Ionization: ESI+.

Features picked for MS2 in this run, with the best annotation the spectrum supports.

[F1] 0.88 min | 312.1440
136.076[100] C8H10NO+;294.134[47] C15H20NO5+ (H2O lost);276.123[43] C15H18NO4+ (2 H2O lost);248.128[41] C14H18NO3+ (CH2O2 + H2O lost);116.071[29] C5H10NO2+;120.081[23] C8H10N+;70.065[18] C4H8N+;145.074[15];72.081[14] C4H10N+;197.068[12] C9H11NO4+•;171.149[11];132.081[10] C9H10N+;84.081[10] C5H10N+;150.059[9]
-> Ion C15H22NO6+, likely [M+H]+ of C15H21NO6; structure open.

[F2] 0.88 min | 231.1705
72.081[100] C4H10N+;86.097[55] C5H12N+;231.170[11] precursor;132.102[10] C6H14NO2+ (C5H9NO lost);84.081[6] C5H10N+;185.165[5] C10H21N2O+ (CH2O2 lost);73.084[5];55.055[5] C4H7+;87.100[5];116.071[4] C5H10NO2+;168.139[4];117.074[3];118.086[2];152.071[1]
-> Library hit: ValylIsoleucine; C11H22N2O3; [M+H]+; CCC(C)C(NC(=O)C(N)C(C)C)C(=O)O. Regioisomers cannot be ruled out by MS2.

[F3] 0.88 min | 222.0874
222.087[100] precursor;134.060[100] C8H8NO+ (C2H4N2O2 lost);120.081[45] C8H10N+;204.077[41] C10H10N3O2+ (H2O lost);166.086[31] C9H12NO2+ (CN2O lost);177.103[11];135.064[8];205.081[5];176.071[4];121.084[2];101.060[2];109.029[2];155.975[2];148.076[2]
-> Ion formula probably C10H12N3O3+.

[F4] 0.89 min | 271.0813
127.039[100] C6H7O3+;165.055[93] C9H9O3+;109.029[54] C6H5O2+;183.066[53] C9H11O4+ (C3H4O3 lost);235.060[51] C12H11O5+ (2 H2O lost);85.029[49] C4H5O2+;225.076[44] C11H13O5+ (CH2O2 lost);207.066[42] C11H11O4+ (CH2O2 + H2O lost);151.039[38] C8H7O3+;253.071[38] C12H13O6+ (H2O lost);271.081[37] precursor;193.050[35] C10H9O4+ (C2H6O3 lost);179.071[35] C10H11O3+ (C2H4O4 lost);81.034[30] C5H5O+
-> Level 4: C12H15O7+.

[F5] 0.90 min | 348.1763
189.087[100] C7H13N2O4+;167.082[94] C8H11N2O2+;217.082[73] C8H13N2O5+;86.097[50] C5H12N+;126.055[43] C6H8NO2+;154.050[39] C7H8NO3+;171.076[34] C7H11N2O3+;132.102[33] C6H14NO2+;60.045[31] C2H6NO+;116.071[27] C5H10NO2+;173.129[26] C8H17N2O2+;168.085[26];70.065[23] C4H8N+;84.081[20] C5H10N+
-> Ion C14H26N3O7+, likely [M+H]+ of C14H25N3O7; structure open.

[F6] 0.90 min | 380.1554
271.081[100] C12H15O7+;127.039[88] C6H7O3+;109.029[83] C6H5O2+;103.039[78] C4H7O3+;183.066[56] C9H11O4+;57.034[36] C3H5O+;85.029[31] C4H5O2+;145.050[20] C6H9O4+;201.076[19] C9H13O5+;207.065[17] C11H11O4+;81.034[16] C5H5O+;272.085[15];177.055[14] C10H9O3+;253.071[14] C12H13O6+
-> Ion C15H26NO10+, likely [M+NH4]+ of C15H22O10; structure open.

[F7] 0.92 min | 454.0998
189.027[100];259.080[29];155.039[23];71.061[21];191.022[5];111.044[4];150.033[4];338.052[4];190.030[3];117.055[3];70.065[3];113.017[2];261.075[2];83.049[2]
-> No confident match or formula.

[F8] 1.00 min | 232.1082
232.108[100] precursor;214.098[77] C12H12N3O+ (H2O lost);72.081[33] C4H10N+;86.097[32];74.060[15] C3H8NO+;146.072[10] C8H8N3+ (C4H6O2 lost);215.101[10];133.076[6] C8H9N2+ (C4H5NO2 lost);132.102[5];84.081[4] C5H10N+;86.060[3] C4H8NO+;55.055[3] C4H7+;155.070[3];185.165[3]
-> Ion C12H14N3O2+, likely [M+H]+ of C12H13N3O2; structure open.

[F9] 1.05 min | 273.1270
273.127[100] precursor;114.092[23] C6H12NO+;72.081[17] C4H10N+;86.097[14] C5H12N+;129.103[11] C6H13N2O+;116.071[11] C5H10NO2+;128.071[8] C6H10NO2+;179.118[7] C10H15N2O+ (C2H6O2S lost);178.123[7] C11H16NO+ (CH5NO2S lost);84.081[7] C5H10N+;115.087[6] C5H11N2O+;84.044[5] C4H6NO+;97.065[5] C6H9O+;70.065[5] C4H8N+
-> Ion formula probably C12H21N2O3S+.

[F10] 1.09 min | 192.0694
104.053[100] C4H10NS+ (C3H4O3 lost);144.066[98] C6H10NO3+ (CH4S lost);98.060[70] C5H8NO+ (C2H6O2S lost);150.059[56] C5H12NO2S+ (C2H2O lost);133.032[36] C5H9O2S+ (C2H5NO lost);56.050[36] C3H6N+;114.092[31] C6H12NO+ (CH2O2S lost);61.011[18] C2H5S+;146.064[14] C6H12NOS+ (CH2O2 lost);145.069[7];102.055[6] C4H8NO2+ (C3H6OS lost);105.057[5];192.066[5];170.973[4]
-> N-acetyl-dl-methionine, C7H13NO3S, [M+H]+, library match (level 2). SMILES C(CC(NC(C)=O)C(=O)O)SC The spectrum does not separate it from CCCC(=O)NC(CS)C(=O)O.

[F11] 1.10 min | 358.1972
86.097[100] C5H12N+;70.065[93] C4H8N+;132.102[86] C6H14NO2+;181.097[60] C9H13N2O2+;209.092[51] C10H13N2O3+;116.071[30] C5H10NO2+;129.103[27] C6H13N2O+;281.061[18];84.081[14] C5H10N+;84.045[14] C4H6NO+;229.155[14] C11H21N2O3+;215.140[11] C10H19N2O3+;210.096[10];245.114[9] C10H17N2O5+
-> Ion C16H28N3O6+, likely [M+H]+ of C16H27N3O6; structure open.
Structure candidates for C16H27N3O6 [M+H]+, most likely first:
Pro-Glu-Ile, CCC(C)C(NC(=O)C(CCC(=O)O)NC(=O)C1CCCN1)C(=O)O, p=0.12
Glu-Ile-Pro, CCC(C)C(NC(=O)C(N)CCC(=O)O)C(=O)N1CCCC1C(=O)O, p=0.03
none of these, p=0.85

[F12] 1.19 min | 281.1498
72.081[100] C4H10N+ valine immonium;182.082[17] C9H12NO3+ (C5H9NO lost);136.076[9] C8H10NO+ tyrosine immonium;281.149[7] precursor;165.055[6] C9H9O3+;183.113[6];55.055[5] C4H7+;73.084[4];120.081[4];83.061[3];101.060[2];183.085[1];147.044[1];166.087[1]
-> [M+H]+, C14H20N2O4, CC(C)C(N)C(=O)NC(Cc1ccc(O)cc1)C(=O)O, Val-Tyr [level 2]

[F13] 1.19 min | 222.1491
222.149[100] precursor;122.097[45] C8H12N+;101.060[13] C5H9O2+;55.055[7] C4H7+;155.975[5];134.061[5] C8H8NO+ (C5H12O lost);136.076[4] C8H10NO+ (C5H10O lost);123.100[4];177.957[3];178.087[3] C10H12NO2+ (C3H8 lost);120.081[3] C8H10N+;165.055[3];138.055[3] C7H8NO2+ (C6H12 lost);200.973[3]
-> The ion is C13H20NO2+.

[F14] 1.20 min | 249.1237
231.113[100] C13H15N2O2+ (H2O lost);249.124[80] precursor;176.107[18] C11H14NO+ (C2H3NO2 lost);204.102[17] C12H14NO2+ (CH3NO lost);232.097[16] C13H14NO3+ (NH3 lost);232.117[16];126.055[13] C6H8NO2+;158.097[13] C11H12N+ (C2H5NO3 lost);101.060[11] C5H9O2+;178.087[10] C10H12NO2+ (C3H5NO lost);134.097[9] C9H12N+;131.061[8] C8H7N2+;138.056[8] C7H8NO2+;214.087[6] C13H12NO2+ (H2O + NH3 lost)
-> The ion is C13H17N2O3+.

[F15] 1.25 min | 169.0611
152.035[100] C7H6NO3+ (NH3 lost);109.065[12];153.038[8];81.070[6] C6H9+ (CN2O3 lost);70.065[5] C4H8N+ (C3HNO3 lost);123.081[5];125.060[5];111.044[4] C6H7O2+ (CH2N2O lost);89.060[4];124.076[4];126.055[4];146.030[4];152.071[4];169.061[3] precursor
-> Ion C7H9N2O3+, likely [M+H]+ of C7H8N2O3; structure open.

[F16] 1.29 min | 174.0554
146.060[100] C9H8NO+ (CO lost);174.055[75] precursor;156.102[42];130.066[31] C9H8N+ (CO2 lost);125.003[20];97.065[14];106.992[9];147.064[9];158.003[9];114.092[8];72.081[7];139.076[7];86.097[7];156.138[7]
-> Ion C10H8NO2+, likely [M+H]+ of C10H7NO2; structure open.
Structure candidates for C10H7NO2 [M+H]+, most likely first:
2-quinolinecarboxylic acid, O=C(O)c1ccc2ccccc2n1, p=0.40
none of these, p=0.60

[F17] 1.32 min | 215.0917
155.070[100] C8H11O3+ (C2H4O2 lost);109.065[17] C7H9O+;137.060[12] C8H9O2+ (C2H6O3 lost);156.074[11];197.081[11] C10H13O4+ (H2O lost);70.065[10];156.102[10];72.081[9];151.076[8] C9H11O2+ (CH2O2 + H2O lost);169.086[6] C9H13O3+ (CH2O2 lost);179.071[5] C10H11O3+ (2 H2O lost);123.081[5] C8H11O+ (C2H4O4 lost);125.060[5] C7H9O2+ (C3H6O3 lost);174.113[5]
-> Ion C10H15O5+, likely [M+H]+ of C10H14O5; structure open.

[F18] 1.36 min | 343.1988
70.065[100] C4H8N+;229.155[65] C11H21N2O3+;86.097[61] C5H12N+;309.145[31];267.134[26] C13H19N2O4+ (C2H8N2O lost);116.071[26] C5H10NO2+;185.093[22] C8H13N2O3+;326.171[20] C15H24N3O5+ (NH3 lost);72.081[20] C4H10N+;212.103[17] C9H14N3O3+;133.086[14] C6H13O3+;167.082[14] C8H11N2O2+;200.140[11] C9H18N3O2+;155.082[11] C7H11N2O2+
-> Ion C15H27N4O5+, likely [M+H]+ of C15H26N4O5; structure open.

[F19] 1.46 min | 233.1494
74.060[100] C3H8NO+;102.055[58] C4H8NO2+;188.071[49];86.097[32] C5H12N+;132.102[31] C6H14NO2+;146.060[17];187.145[16] C9H19N2O2+ (CH2O2 lost);133.076[13] C8H9N2+;233.150[13] precursor;130.050[12] C5H8NO3+;148.061[12] C5H10NO4+ (C5H11N lost);56.050[12] C3H6N+;90.055[12] C3H8NO2+;57.070[9] C4H9+
-> Ion C10H21N2O4+, likely [M+H]+ of C10H20N2O4; structure open. Class: Carboxylic acids and derivatives.

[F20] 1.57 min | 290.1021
290.102[100] precursor;139.039[23] C7H7O3+;236.092[20] C12H14NO4+ (C3H2O lost);198.056[17] C12H8NO2+ (C3H8O3 lost);212.071[14] C13H10NO2+ (C2H6O3 lost);123.044[13] C7H7O2+;272.092[11] C15H14NO4+ (H2O lost);70.065[11] C4H8N+;86.097[10];254.081[10] C15H12NO3+ (2 H2O lost);84.081[10] C5H10N+;116.071[9] C5H10NO2+;91.888[9];244.097[9] C14H14NO3+ (CH2O2 lost)
-> Ion formula probably C15H16NO5+.

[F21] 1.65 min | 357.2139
70.066[100] C4H8N+;86.097[62] C5H12N+;196.145[48] C10H18N3O+;132.102[41] C6H14NO2+;197.129[36] C10H17N2O2+;116.071[35] C5H10NO2+;229.155[32] C11H21N2O3+;118.086[32] C5H12NO2+;209.093[24] C10H13N2O3+;181.098[23] C9H13N2O2+;242.150[22] C11H20N3O3+;72.081[21] C4H10N+;129.066[19] C5H9N2O2+;224.140[18] C11H18N3O2+
-> Ion C16H29N4O5+, likely [M+H]+ of C16H28N4O5; structure open.
Structure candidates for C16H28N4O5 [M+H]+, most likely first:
Gln-Leu-Pro, CC(C)CC(NC(=O)C(N)CCC(N)=O)C(=O)N1CCCC1C(=O)O, p=0.12
Gln-Ile-Pro, CCC(C)C(NC(=O)C(N)CCC(N)=O)C(=O)N1CCCC1C(=O)O, p=0.08
none of these, p=0.80

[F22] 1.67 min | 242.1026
179.071[100] C10H11O3+ (CH5NO2 lost);207.066[59] C11H11O4+ (H2O + NH3 lost);161.060[34] C10H9O2+ (CH7NO3 lost);134.097[16];197.129[16];180.073[11];84.081[10];208.069[10];151.076[8] C9H11O2+ (C2H5NO3 lost);116.964[8];102.092[7];86.097[7];84.045[6];123.044[6] C7H7O2+
-> The ion is C11H16NO5+.

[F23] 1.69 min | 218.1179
218.118[100] precursor;72.081[32] C4H10N+;86.097[31] C5H12N+;158.096[26] C11H12N+ (C2H4O2 lost);183.102[23];74.060[13] C3H8NO+;99.044[13] C5H7O2+;185.118[13];200.108[12] C13H14NO+ (H2O lost);120.081[11] C8H10N+ (C5H6O2 lost);130.050[11];167.107[9];172.097[9];139.112[9]
-> The ion is C13H16NO2+.
Structure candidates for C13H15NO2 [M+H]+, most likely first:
Securinine, O=C1C=C2C=CC3CC2(O1)C1CCCCN31, p=0.26
none of these, p=0.74

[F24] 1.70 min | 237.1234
166.086[100] C9H12NO2+ (C3H5NO lost);120.081[93] C8H10N+;86.097[21];90.977[15];152.071[15];195.077[11];86.060[11];191.118[9] C11H15N2O+ (CH2O2 lost);89.060[9];126.128[9];167.090[9];213.923[9];196.097[8];70.065[8]
-> Formula C12H16N2O3, ion [M+H]+. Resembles Ala-phe (CC(N)C(=O)NC(Cc1ccccc1)C(=O)O) but not peak for peak; possibly an isomer.

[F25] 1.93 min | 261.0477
155.039[100] C5H7N4S+;120.081[20];116.071[15] C5H10NO2+;138.013[12] C5H4N3S+;188.071[11];113.017[11] C4H5N2S+;261.048[10] precursor;70.065[10] C4H8N+;136.076[7];84.081[7] C5H10N+;156.042[5];86.097[5] C5H12N+;170.060[5];72.081[3]
-> Ion C8H13N4O2S2+, likely [M+H]+ of C8H12N4O2S2; structure open.
Structure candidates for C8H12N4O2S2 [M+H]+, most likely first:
NC(N)=Nc1nc(CSCCC(=O)O)cs1, p=0.48
COC(=O)CSCc1csc(N=C(N)N)n1 (in silico), p=0.08
none of these, p=0.44

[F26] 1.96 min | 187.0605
159.029[100] C6H7O5+ (C2H4 lost);113.023[87] C5H5O3+ (C3H6O2 lost);85.029[32] C4H5O2+;100.076[25];163.940[22];109.065[20] C7H9O+ (CH2O4 lost);141.019[19] C6H5O4+ (C2H6O lost);55.935[15];128.951[13];119.975[13];111.081[12];123.081[12];170.060[11];105.935[10]
-> The ion is C8H11O5+. This ion alone may not settle the call.

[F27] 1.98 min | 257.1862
98.097[100] C6H12N+;257.186[36] precursor;86.097[12] C5H12N+;99.100[8];240.124[6];84.081[6] C5H10N+;72.081[6] C4H10N+;140.071[5] C7H10NO2+;166.086[5];70.065[5] C4H8N+;240.113[4];89.060[4];111.044[4];151.075[3]
-> Ion C13H25N2O3+, likely [M+H]+ of C13H24N2O3; structure open.

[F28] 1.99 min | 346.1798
215.139[100] C10H19N2O3+;167.082[76] C8H11N2O2+;70.065[69] C4H8N+;86.097[69] C5H12N+;72.081[34] C4H10N+;104.053[30] C4H10NS+;166.098[27] C8H12N3O+;186.124[25] C8H16N3O2+;200.140[21] C9H18N3O2+;346.179[18] precursor;56.050[17] C3H6N+;84.081[14] C5H10N+;199.181[11] C11H23N2O+;229.100[10] C10H17N2O2S+
-> Ion C15H28N3O4S+, likely [M+H]+ of C15H27N3O4S; structure open.
Structure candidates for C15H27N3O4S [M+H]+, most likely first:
Met-Pro-Val, CSCCC(N)C(=O)N1CCCC1C(=O)NC(C(=O)O)C(C)C, p=0.32
none of these, p=0.68

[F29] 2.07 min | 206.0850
104.053[100] C4H10NS+;150.059[69] C5H12NO2S+ (C3H4O lost);158.081[58] C7H12NO3+ (CH4S lost);133.032[35] C5H9O2S+ (C3H7NO lost);56.050[32] C3H6N+;112.076[28] C6H10NO+ (C2H6O2S lost);162.055[10];57.034[10] C3H5O+;160.079[9] C7H14NOS+ (CH2O2 lost);61.011[6] C2H5S+;102.055[5] C4H8NO2+;146.060[4];105.056[4];188.071[4]
-> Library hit: CCC(=O)NC(CCSC)C(=O)O; C8H15NO3S; [M+H]+.

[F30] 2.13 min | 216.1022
198.092[100] C13H12NO+ (H2O lost);72.081[35];216.102[23] precursor;169.089[18] C12H11N+•;199.095[15];144.081[5] C10H10N+ (C3H4O2 lost);170.097[4];70.065[4];86.096[4];84.959[3];158.096[3];55.054[2];170.118[2];156.081[2]
-> Ion C13H14NO2+, likely [M+H]+ of C13H13NO2; structure open.

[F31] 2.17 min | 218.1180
218.118[100] precursor;72.081[33] C4H10N+;158.097[32] C11H12N+ (C2H4O2 lost);160.076[27] C10H10NO+ (C3H6O lost);200.108[15] C13H14NO+ (H2O lost);156.081[14] C11H10N+ (C2H6O2 lost);91.054[10] C7H7+;182.097[9] C13H12N+ (2 H2O lost);192.066[8];86.097[6] C5H12N+;172.112[6] C12H14N+ (CH2O2 lost);170.097[5] C12H12N+ (CH4O2 lost);60.045[5] C2H6NO+;84.081[4] C5H10N+
-> The ion is C13H16NO2+.

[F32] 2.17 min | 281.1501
136.076[100] C8H10NO+;281.149[31] precursor;86.097[12] C5H12N+;72.081[9];70.065[8];84.081[8] C5H10N+;235.144[7] C13H19N2O2+ (CH2O2 lost);137.079[7];120.081[6] C8H10N+;264.123[6] C14H18NO4+ (NH3 lost);119.049[5] C8H7O+;116.071[4] C5H10NO2+;236.128[4] C13H18NO3+ (CH3NO lost);69.070[4]
-> [M+H]+ of C14H20N2O4. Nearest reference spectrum Tyrosyl-Valine, CC(C)C(NC(=O)C(N)Cc1ccc(O)cc1)C(=O)O; the fit is partial, so an isomer is as likely.

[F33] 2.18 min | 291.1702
245.165[100] C15H21N2O+ (CH2O2 lost);84.081[88] C5H10N+;291.170[80] precursor;174.055[32] C10H8NO2+;70.065[29] C4H8N+;72.081[27] C4H10N+;192.066[27] C10H10NO3+ (C6H13N lost);101.060[24] C5H9O2+;274.108[23];86.097[21] C5H12N+;132.084[18];55.055[17] C4H7+;116.071[17] C5H10NO2+;275.140[16] C15H19N2O3+ (CH4 lost)
-> The ion is C16H23N2O3+.
